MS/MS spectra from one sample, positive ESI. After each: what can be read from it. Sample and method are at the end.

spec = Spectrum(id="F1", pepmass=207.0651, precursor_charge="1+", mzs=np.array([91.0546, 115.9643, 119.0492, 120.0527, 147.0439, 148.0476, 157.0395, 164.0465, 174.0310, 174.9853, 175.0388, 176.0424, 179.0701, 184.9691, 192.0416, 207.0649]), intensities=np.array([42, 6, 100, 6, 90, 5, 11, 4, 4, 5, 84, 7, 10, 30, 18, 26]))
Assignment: Level 2: Sinapic acid | C11H12O5 | [M+H-H2O]+ | COc1cc(C=CC(=O)O)cc(OC)c1O. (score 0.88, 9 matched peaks). RT 148 s.
Peaks: 207.0649 = C11H11O4+ precursor; 192.0416 = C10H8O4+•; 179.0701 = C10H11O3+; 175.0388 = C10H7O3+; 147.0439 = C9H7O2+ coumaroyl acylium; 119.0492 = C8H7O+; 91.0546 = C7H7+ benzyl/tropylium

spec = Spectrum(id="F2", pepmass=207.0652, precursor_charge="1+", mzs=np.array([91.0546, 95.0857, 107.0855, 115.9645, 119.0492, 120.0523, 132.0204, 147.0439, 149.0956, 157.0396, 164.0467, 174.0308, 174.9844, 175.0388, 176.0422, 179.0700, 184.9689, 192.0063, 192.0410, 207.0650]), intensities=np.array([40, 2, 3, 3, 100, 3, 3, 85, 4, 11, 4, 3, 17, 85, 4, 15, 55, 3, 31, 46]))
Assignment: [M+H-H2O]+, C11H12O5, COc1cc(C=CC(=O)O)cc(OC)c1O, Sinapic acid [level 2]. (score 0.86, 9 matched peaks). RT 125 s.
Peaks: 207.0650 = C11H11O4+ precursor; 179.0700 = C10H11O3+; 175.0388 = C10H7O3+; 147.0439 = C9H7O2+ coumaroyl acylium; 119.0492 = C8H7O+; 91.0546 = C7H7+ benzyl/tropylium

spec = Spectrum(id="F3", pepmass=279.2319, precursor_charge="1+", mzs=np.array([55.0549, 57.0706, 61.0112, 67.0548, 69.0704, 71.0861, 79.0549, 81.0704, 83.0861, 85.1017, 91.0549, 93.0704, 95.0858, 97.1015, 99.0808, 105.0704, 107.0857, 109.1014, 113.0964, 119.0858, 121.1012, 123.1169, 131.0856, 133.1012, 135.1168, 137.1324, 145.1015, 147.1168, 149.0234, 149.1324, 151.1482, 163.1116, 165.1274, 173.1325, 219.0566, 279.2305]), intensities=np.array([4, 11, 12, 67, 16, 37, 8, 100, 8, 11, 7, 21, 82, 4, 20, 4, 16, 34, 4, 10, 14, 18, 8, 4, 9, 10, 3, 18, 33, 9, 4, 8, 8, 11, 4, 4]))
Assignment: FA 18:2;O, C18H32O3, [M+H-H2O]+ (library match). RT 282 s.
Peaks: 279.2305 = C18H31O2+ precursor; 165.1274 = C11H17O+; 163.1116 = C11H15O+; 151.1482 = C11H19+; 149.1324 = C11H17+; 147.1168 = C11H15+; 145.1015 = C11H13+; 137.1324 = C10H17+; 135.1168 = C10H15+; 133.1012 = C10H13+; 131.0856 = C10H11+; 123.1169 = C9H15+; 119.0858 = C9H11+; 113.0964 = C7H13O+; 109.1014 = C8H13+; 107.0857 = C8H11+; 105.0704 = C8H9+; 99.0808 = C6H11O+; 97.1015 = C7H13+; 95.0858 = C7H11+; 93.0704 = C7H9+; 91.0549 = C7H7+; 85.1017 = C6H13+; 83.0861 = C6H11+; 81.0704 = C6H9+; 79.0549 = C6H7+; 71.0861 = C5H11+; 69.0704 = C5H9+; 67.0548 = C5H7+; 57.0706 = C4H9+; 55.0549 = C4H7+

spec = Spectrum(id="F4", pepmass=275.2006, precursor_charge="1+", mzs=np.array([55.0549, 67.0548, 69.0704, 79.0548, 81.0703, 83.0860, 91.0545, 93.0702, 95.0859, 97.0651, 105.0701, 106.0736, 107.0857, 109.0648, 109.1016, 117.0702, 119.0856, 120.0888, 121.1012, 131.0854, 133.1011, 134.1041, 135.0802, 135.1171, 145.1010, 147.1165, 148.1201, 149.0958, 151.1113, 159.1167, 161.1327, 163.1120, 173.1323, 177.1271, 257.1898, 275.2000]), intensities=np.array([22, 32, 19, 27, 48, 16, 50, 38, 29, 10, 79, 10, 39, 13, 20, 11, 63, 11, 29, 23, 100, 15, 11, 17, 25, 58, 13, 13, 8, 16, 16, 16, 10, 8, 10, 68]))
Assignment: FA 18:4;O, C18H28O3, [M+H-H2O]+ (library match). RT 200 s.
Peaks: 275.2000 = C18H27O2+ precursor; 257.1898 = C18H25O+; 173.1323 = C13H17+; 163.1120 = C11H15O+; 161.1327 = C12H17+; 159.1167 = C12H15+; 149.0958 = C10H13O+; 147.1165 = C11H15+; 145.1010 = C11H13+; 135.1171 = C10H15+; 135.0802 = C9H11O+; 133.1011 = C10H13+; 131.0854 = C10H11+; 119.0856 = C9H11+; 117.0702 = C9H9+; 109.1016 = C8H13+; 109.0648 = C7H9O+; 107.0857 = C8H11+; 105.0701 = C8H9+; 97.0651 = C6H9O+; 95.0859 = C7H11+; 93.0702 = C7H9+; 91.0545 = C7H7+; 83.0860 = C6H11+; 81.0703 = C6H9+; 79.0548 = C6H7+; 69.0704 = C5H9+; 67.0548 = C5H7+; 55.0549 = C4H7+

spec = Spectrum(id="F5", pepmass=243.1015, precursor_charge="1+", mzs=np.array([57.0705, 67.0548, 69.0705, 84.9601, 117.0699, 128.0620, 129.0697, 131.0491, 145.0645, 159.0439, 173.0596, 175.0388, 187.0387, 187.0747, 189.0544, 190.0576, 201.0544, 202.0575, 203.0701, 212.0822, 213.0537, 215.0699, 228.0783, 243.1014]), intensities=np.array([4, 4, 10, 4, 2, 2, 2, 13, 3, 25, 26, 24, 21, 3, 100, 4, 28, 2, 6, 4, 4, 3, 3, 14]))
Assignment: Putatively Auraptenol (C15H16O4, [M+H-H2O]+): C=C(C)C(O)Cc1c(OC)ccc2ccc(=O)oc12. RT 201 s.
Peaks: 243.1014 = C15H15O3+ precursor; 215.0699 = C13H11O3+; 203.0701 = C12H11O3+; 201.0544 = C12H9O3+; 189.0544 = C11H9O3+; 187.0747 = C12H11O2+; 187.0387 = C11H7O3+; 175.0388 = C10H7O3+; 173.0596 = C11H9O2+; 159.0439 = C10H7O2+; 145.0645 = C10H9O+; 131.0491 = C9H7O+; 129.0697 = C10H9+; 117.0699 = C9H9+; 69.0705 = C5H9+; 67.0548 = C5H7+; 57.0705 = C4H9+

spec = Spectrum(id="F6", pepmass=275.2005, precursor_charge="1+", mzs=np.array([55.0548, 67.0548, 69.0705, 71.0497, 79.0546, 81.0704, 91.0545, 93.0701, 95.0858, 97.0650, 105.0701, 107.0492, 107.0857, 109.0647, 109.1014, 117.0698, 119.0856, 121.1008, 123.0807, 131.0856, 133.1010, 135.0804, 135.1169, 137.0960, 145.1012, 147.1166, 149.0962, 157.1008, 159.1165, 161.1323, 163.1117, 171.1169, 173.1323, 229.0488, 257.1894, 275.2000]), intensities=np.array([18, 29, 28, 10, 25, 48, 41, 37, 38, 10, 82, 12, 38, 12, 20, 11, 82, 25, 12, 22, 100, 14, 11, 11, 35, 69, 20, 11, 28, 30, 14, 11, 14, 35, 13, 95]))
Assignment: [M+H-H2O]+ of FA 18:4;O, C18H28O3; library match, given at the level the spectrum supports. RT 202 s.
Peaks: 275.2000 = C18H27O2+ precursor; 173.1323 = C13H17+; 171.1169 = C13H15+; 163.1117 = C11H15O+; 161.1323 = C12H17+; 159.1165 = C12H15+; 157.1008 = C12H13+; 149.0962 = C10H13O+; 147.1166 = C11H15+; 145.1012 = C11H13+; 137.0960 = C9H13O+; 135.1169 = C10H15+; 135.0804 = C9H11O+; 133.1010 = C10H13+; 131.0856 = C10H11+; 123.0807 = C8H11O+; 119.0856 = C9H11+; 117.0698 = C9H9+; 109.1014 = C8H13+; 109.0647 = C7H9O+; 107.0857 = C8H11+; 107.0492 = C7H7O+; 105.0701 = C8H9+; 97.0650 = C6H9O+; 95.0858 = C7H11+; 93.0701 = C7H9+; 91.0545 = C7H7+; 81.0704 = C6H9+; 79.0546 = C6H7+; 69.0705 = C5H9+; 67.0548 = C5H7+; 55.0548 = C4H7+

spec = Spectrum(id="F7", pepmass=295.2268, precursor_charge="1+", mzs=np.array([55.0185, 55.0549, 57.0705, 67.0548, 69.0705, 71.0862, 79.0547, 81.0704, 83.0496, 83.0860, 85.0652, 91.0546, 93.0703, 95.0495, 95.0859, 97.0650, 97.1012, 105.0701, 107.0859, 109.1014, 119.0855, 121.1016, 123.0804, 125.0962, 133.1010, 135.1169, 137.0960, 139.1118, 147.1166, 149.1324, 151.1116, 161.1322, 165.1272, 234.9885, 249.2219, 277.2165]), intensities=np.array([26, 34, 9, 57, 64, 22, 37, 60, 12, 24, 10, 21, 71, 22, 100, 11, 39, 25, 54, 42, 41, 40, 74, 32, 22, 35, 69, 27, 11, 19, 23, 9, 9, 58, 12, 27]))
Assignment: Level 3: C18H30O3 | [M+H]+ | FA 18:3;O or isomer. RT 237 s.
Peaks: 277.2165 = C18H29O2+; 165.1272 = C11H17O+; 161.1322 = C12H17+; 151.1116 = C10H15O+; 149.1324 = C11H17+; 147.1166 = C11H15+; 137.0960 = C9H13O+; 135.1169 = C10H15+; 133.1010 = C10H13+; 125.0962 = C8H13O+; 123.0804 = C8H11O+; 119.0855 = C9H11+; 109.1014 = C8H13+; 107.0859 = C8H11+; 105.0701 = C8H9+; 97.1012 = C7H13+; 97.0650 = C6H9O+; 95.0859 = C7H11+; 95.0495 = C6H7O+; 93.0703 = C7H9+; 91.0546 = C7H7+; 83.0860 = C6H11+; 83.0496 = C5H7O+; 81.0704 = C6H9+; 79.0547 = C6H7+; 71.0862 = C5H11+; 69.0705 = C5H9+; 67.0548 = C5H7+; 57.0705 = C4H9+; 55.0549 = C4H7+

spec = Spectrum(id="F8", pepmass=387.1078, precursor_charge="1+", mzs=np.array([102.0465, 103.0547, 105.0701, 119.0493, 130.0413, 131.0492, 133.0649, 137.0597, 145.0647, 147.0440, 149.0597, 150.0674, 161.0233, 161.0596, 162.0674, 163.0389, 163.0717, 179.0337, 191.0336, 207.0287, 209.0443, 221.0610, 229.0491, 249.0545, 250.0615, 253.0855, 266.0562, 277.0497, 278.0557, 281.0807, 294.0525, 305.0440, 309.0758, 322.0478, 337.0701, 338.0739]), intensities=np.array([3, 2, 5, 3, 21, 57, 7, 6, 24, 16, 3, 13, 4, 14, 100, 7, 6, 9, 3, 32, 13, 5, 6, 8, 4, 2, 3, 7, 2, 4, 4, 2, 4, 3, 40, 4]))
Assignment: [M+H]+ of Cleomiscosin A (C20H18O8); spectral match. COc1cc(C2Oc3c(OC)cc4ccc(=O)oc4c3OC2CO)ccc1O. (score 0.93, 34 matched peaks). RT 176 s.
Peaks: 309.0758 = C18H13O5+; 281.0807 = C17H13O4+; 277.0497 = C17H9O4+; 253.0855 = C16H13O3+; 249.0545 = C16H9O3+; 229.0491 = C13H9O4+; 221.0610 = C15H9O2+; 209.0443 = C10H9O5+; 207.0287 = C10H7O5+; 191.0336 = C10H7O4+; 179.0337 = C9H7O4+; 163.0389 = C9H7O3+; 162.0674 = C10H10O2+•; 161.0596 = C10H9O2+; 161.0233 = C9H5O3+; 150.0674 = C9H10O2+•; 149.0597 = C9H9O2+; 147.0440 = C9H7O2+; 145.0647 = C10H9O+; 137.0597 = C8H9O2+; 133.0649 = C9H9O+; 131.0492 = C9H7O+; 130.0413 = C9H6O+•; 119.0493 = C8H7O+; 105.0701 = C8H9+

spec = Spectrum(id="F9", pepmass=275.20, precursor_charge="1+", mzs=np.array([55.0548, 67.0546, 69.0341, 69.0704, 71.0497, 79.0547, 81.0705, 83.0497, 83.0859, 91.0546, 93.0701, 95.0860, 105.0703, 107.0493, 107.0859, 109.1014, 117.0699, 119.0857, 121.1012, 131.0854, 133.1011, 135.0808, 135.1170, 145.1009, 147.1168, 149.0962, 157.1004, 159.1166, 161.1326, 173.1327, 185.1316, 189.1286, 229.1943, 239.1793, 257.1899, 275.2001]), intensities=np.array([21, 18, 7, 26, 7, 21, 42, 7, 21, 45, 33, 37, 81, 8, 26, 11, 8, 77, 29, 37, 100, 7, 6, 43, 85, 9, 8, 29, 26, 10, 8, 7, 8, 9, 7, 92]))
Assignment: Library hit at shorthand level: FA 18:4;O | C18H28O3 | [M+H-H2O]+. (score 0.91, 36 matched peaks). RT 254 s.
Peaks: 275.2001 = C18H27O2+ precursor; 257.1899 = C18H25O+; 173.1327 = C13H17+; 161.1326 = C12H17+; 159.1166 = C12H15+; 149.0962 = C10H13O+; 147.1168 = C11H15+; 145.1009 = C11H13+; 135.1170 = C10H15+; 135.0808 = C9H11O+; 133.1011 = C10H13+; 131.0854 = C10H11+; 119.0857 = C9H11+; 117.0699 = C9H9+; 109.1014 = C8H13+; 107.0859 = C8H11+; 107.0493 = C7H7O+; 105.0703 = C8H9+; 95.0860 = C7H11+; 93.0701 = C7H9+; 91.0546 = C7H7+; 83.0859 = C6H11+; 81.0705 = C6H9+; 79.0547 = C6H7+; 69.0704 = C5H9+; 67.0546 = C5H7+; 55.0548 = C4H7+

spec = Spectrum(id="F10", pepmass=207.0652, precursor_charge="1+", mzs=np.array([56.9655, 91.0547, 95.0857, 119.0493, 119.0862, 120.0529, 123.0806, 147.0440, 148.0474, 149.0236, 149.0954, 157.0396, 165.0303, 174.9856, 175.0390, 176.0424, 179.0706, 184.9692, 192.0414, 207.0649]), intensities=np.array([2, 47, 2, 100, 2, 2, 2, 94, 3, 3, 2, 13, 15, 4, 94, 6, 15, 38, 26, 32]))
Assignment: Putatively Sinapic acid (C11H12O5, [M+H-H2O]+): COc1cc(C=CC(=O)O)cc(OC)c1O. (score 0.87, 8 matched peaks). RT 122 s.
Peaks: 207.0649 = C11H11O4+ precursor; 192.0414 = C10H8O4+•; 179.0706 = C10H11O3+; 175.0390 = C10H7O3+; 149.0236 = C8H5O3+; 147.0440 = C9H7O2+ coumaroyl acylium; 119.0493 = C8H7O+; 91.0547 = C7H7+ benzyl/tropylium

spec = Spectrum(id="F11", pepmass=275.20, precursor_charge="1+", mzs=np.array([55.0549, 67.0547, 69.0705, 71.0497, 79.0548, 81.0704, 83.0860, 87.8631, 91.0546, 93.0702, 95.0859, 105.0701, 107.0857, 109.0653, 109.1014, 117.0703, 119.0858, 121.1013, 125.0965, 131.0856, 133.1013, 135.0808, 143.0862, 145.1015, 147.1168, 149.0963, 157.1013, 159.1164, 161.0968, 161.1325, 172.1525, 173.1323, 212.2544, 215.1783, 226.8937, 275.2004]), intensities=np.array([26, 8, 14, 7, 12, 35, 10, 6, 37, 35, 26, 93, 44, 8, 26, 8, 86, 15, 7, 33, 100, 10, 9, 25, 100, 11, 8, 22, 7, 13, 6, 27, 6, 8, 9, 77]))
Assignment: FA 18:4;O, C18H28O3, [M+H-H2O]+ (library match). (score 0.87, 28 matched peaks). RT 250 s.
Peaks: 275.2004 = C18H27O2+ precursor; 173.1323 = C13H17+; 161.1325 = C12H17+; 159.1164 = C12H15+; 157.1013 = C12H13+; 149.0963 = C10H13O+; 147.1168 = C11H15+; 145.1015 = C11H13+; 143.0862 = C11H11+; 135.0808 = C9H11O+; 133.1013 = C10H13+; 131.0856 = C10H11+; 125.0965 = C8H13O+; 119.0858 = C9H11+; 117.0703 = C9H9+; 109.1014 = C8H13+; 109.0653 = C7H9O+; 107.0857 = C8H11+; 105.0701 = C8H9+; 95.0859 = C7H11+; 93.0702 = C7H9+; 91.0546 = C7H7+; 83.0860 = C6H11+; 81.0704 = C6H9+; 79.0548 = C6H7+; 69.0705 = C5H9+; 67.0547 = C5H7+; 55.0549 = C4H7+

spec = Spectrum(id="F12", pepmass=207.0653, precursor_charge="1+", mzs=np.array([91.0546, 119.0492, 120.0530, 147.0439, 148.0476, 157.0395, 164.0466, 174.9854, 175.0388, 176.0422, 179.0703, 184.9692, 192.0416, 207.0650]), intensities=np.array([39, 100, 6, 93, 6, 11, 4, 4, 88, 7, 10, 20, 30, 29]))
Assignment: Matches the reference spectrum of Sinapic acid. Formula C11H12O5, ion [M+H-H2O]+, structure COc1cc(C=CC(=O)O)cc(OC)c1O. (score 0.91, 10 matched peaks). RT 97 s.
Peaks: 207.0650 = C11H11O4+ precursor; 192.0416 = C10H8O4+•; 179.0703 = C10H11O3+; 175.0388 = C10H7O3+; 147.0439 = C9H7O2+ coumaroyl acylium; 119.0492 = C8H7O+; 91.0546 = C7H7+ benzyl/tropylium

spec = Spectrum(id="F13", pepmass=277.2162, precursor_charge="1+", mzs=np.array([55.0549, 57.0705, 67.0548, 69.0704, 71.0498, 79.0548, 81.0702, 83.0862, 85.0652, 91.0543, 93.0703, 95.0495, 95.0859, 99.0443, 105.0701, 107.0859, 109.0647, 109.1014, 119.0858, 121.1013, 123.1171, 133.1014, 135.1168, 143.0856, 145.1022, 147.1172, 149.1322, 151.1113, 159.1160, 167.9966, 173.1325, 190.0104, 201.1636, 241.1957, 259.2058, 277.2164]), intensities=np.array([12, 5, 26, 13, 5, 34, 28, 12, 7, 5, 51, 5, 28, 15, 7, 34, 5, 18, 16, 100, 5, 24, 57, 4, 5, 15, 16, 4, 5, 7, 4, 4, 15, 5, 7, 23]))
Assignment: FA 18:3;O, C18H30O3, [M+H-H2O]+ (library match). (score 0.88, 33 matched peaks). RT 243 s.
Peaks: 277.2164 = C18H29O2+ precursor; 149.1322 = C11H17+; 147.1172 = C11H15+; 145.1022 = C11H13+; 143.0856 = C11H11+; 135.1168 = C10H15+; 133.1014 = C10H13+; 123.1171 = C9H15+; 119.0858 = C9H11+; 109.1014 = C8H13+; 109.0647 = C7H9O+; 107.0859 = C8H11+; 105.0701 = C8H9+; 95.0859 = C7H11+; 95.0495 = C6H7O+; 93.0703 = C7H9+; 91.0543 = C7H7+; 85.0652 = C5H9O+; 83.0862 = C6H11+; 81.0702 = C6H9+; 79.0548 = C6H7+; 71.0498 = C4H7O+; 69.0704 = C5H9+; 67.0548 = C5H7+; 57.0705 = C4H9+; 55.0549 = C4H7+

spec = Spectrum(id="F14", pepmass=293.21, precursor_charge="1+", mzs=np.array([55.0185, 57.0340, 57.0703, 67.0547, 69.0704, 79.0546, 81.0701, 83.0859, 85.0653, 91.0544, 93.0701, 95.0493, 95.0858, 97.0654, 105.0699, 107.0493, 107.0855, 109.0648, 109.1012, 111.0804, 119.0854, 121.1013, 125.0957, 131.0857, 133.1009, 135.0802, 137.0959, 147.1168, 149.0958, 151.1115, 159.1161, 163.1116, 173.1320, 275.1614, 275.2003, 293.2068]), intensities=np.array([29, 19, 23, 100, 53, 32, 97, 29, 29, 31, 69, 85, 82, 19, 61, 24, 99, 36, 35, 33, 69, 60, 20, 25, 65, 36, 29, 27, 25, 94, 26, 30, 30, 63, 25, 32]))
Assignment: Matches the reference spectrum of FA 18:3;O2: C18H30O4, ion [M+H-H2O]+. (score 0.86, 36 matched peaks). RT 277 s.
Peaks: 275.2003 = C18H27O2+; 163.1116 = C11H15O+; 151.1115 = C10H15O+; 149.0958 = C10H13O+; 147.1168 = C11H15+; 137.0959 = C9H13O+; 135.0802 = C9H11O+; 133.1009 = C10H13+; 131.0857 = C10H11+; 125.0957 = C8H13O+; 119.0854 = C9H11+; 111.0804 = C7H11O+; 109.1012 = C8H13+; 109.0648 = C7H9O+; 107.0855 = C8H11+; 107.0493 = C7H7O+; 105.0699 = C8H9+; 97.0654 = C6H9O+; 95.0858 = C7H11+; 95.0493 = C6H7O+; 93.0701 = C7H9+; 91.0544 = C7H7+; 85.0653 = C5H9O+; 83.0859 = C6H11+; 81.0701 = C6H9+; 79.0546 = C6H7+; 69.0704 = C5H9+; 67.0547 = C5H7+; 57.0340 = C3H5O+; 55.0185 = C3H3O+

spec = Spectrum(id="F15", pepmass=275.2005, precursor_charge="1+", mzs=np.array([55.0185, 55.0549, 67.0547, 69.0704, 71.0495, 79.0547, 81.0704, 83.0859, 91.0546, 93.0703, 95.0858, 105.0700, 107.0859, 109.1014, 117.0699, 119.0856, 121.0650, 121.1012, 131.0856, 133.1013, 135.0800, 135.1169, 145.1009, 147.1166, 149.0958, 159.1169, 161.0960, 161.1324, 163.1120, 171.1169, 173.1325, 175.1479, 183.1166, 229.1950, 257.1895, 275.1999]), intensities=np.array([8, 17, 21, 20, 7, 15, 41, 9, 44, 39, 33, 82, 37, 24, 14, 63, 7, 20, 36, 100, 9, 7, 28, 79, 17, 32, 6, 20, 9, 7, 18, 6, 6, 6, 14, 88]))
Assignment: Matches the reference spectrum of FA 18:4;O: C18H28O3, ion [M+H-H2O]+. RT 282 s.
Peaks: 275.1999 = C18H27O2+ precursor; 257.1895 = C18H25O+; 229.1950 = C17H25+; 173.1325 = C13H17+; 171.1169 = C13H15+; 163.1120 = C11H15O+; 161.1324 = C12H17+; 159.1169 = C12H15+; 149.0958 = C10H13O+; 147.1166 = C11H15+; 145.1009 = C11H13+; 135.1169 = C10H15+; 135.0800 = C9H11O+; 133.1013 = C10H13+; 131.0856 = C10H11+; 121.0650 = C8H9O+; 119.0856 = C9H11+; 117.0699 = C9H9+; 109.1014 = C8H13+; 107.0859 = C8H11+; 105.0700 = C8H9+; 95.0858 = C7H11+; 93.0703 = C7H9+; 91.0546 = C7H7+; 83.0859 = C6H11+; 81.0704 = C6H9+; 79.0547 = C6H7+; 69.0704 = C5H9+; 67.0547 = C5H7+; 55.0549 = C4H7+; 55.0185 = C3H3O+

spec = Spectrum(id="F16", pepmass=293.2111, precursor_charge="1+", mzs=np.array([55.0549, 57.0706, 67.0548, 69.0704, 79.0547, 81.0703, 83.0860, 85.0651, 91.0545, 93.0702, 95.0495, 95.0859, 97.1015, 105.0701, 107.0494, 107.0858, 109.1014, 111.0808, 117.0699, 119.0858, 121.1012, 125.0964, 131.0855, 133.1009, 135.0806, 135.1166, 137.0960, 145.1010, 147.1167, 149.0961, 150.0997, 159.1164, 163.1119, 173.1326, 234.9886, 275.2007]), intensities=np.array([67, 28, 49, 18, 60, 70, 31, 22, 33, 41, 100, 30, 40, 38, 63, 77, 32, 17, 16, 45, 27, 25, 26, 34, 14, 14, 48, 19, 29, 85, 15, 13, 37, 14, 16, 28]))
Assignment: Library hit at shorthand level: FA 18:3;O2 | C18H30O4 | [M+H-H2O]+. RT 265 s.
Peaks: 275.2007 = C18H27O2+; 173.1326 = C13H17+; 163.1119 = C11H15O+; 159.1164 = C12H15+; 149.0961 = C10H13O+; 147.1167 = C11H15+; 145.1010 = C11H13+; 137.0960 = C9H13O+; 135.1166 = C10H15+; 135.0806 = C9H11O+; 133.1009 = C10H13+; 131.0855 = C10H11+; 125.0964 = C8H13O+; 119.0858 = C9H11+; 117.0699 = C9H9+; 109.1014 = C8H13+; 107.0858 = C8H11+; 107.0494 = C7H7O+; 105.0701 = C8H9+; 97.1015 = C7H13+; 95.0859 = C7H11+; 95.0495 = C6H7O+; 93.0702 = C7H9+; 91.0545 = C7H7+; 83.0860 = C6H11+; 81.0703 = C6H9+; 79.0547 = C6H7+; 69.0704 = C5H9+; 67.0548 = C5H7+; 57.0706 = C4H9+; 55.0549 = C4H7+

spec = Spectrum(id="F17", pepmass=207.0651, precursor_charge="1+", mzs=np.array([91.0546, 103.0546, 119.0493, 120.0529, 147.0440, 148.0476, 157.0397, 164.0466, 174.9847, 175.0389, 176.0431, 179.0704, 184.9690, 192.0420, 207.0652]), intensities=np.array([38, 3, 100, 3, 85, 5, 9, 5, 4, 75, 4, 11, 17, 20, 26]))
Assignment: Neutral formula C11H12O5 ([M+H-H2O]+); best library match Sinapic acid, SMILES COc1cc(C=CC(=O)O)cc(OC)c1O. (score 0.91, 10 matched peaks). RT 135 s.
Peaks: 207.0652 = C11H11O4+ precursor; 192.0420 = C10H8O4+•; 179.0704 = C10H11O3+; 175.0389 = C10H7O3+; 147.0440 = C9H7O2+ coumaroyl acylium; 119.0493 = C8H7O+; 103.0546 = C8H7+; 91.0546 = C7H7+ benzyl/tropylium

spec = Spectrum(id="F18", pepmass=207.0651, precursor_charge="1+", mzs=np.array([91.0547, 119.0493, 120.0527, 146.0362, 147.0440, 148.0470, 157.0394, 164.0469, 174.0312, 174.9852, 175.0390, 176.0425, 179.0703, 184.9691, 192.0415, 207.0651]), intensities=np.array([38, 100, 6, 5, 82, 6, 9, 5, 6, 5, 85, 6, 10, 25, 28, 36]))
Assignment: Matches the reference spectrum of Sinapic acid. Formula C11H12O5, ion [M+H-H2O]+, structure COc1cc(C=CC(=O)O)cc(OC)c1O. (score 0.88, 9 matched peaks). RT 139 s.
Peaks: 207.0651 = C11H11O4+ precursor; 192.0415 = C10H8O4+•; 179.0703 = C10H11O3+; 175.0390 = C10H7O3+; 147.0440 = C9H7O2+ coumaroyl acylium; 119.0493 = C8H7O+; 91.0547 = C7H7+ benzyl/tropylium

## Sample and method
Organism: Euphorbiaceae
Instrument: Q-Exactive Plus
Preparation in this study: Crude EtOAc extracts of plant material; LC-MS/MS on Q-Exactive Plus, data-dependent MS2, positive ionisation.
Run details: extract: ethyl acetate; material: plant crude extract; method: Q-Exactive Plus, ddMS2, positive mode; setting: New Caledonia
Project: New Caledonian Euphorbiaceae part2
MassIVE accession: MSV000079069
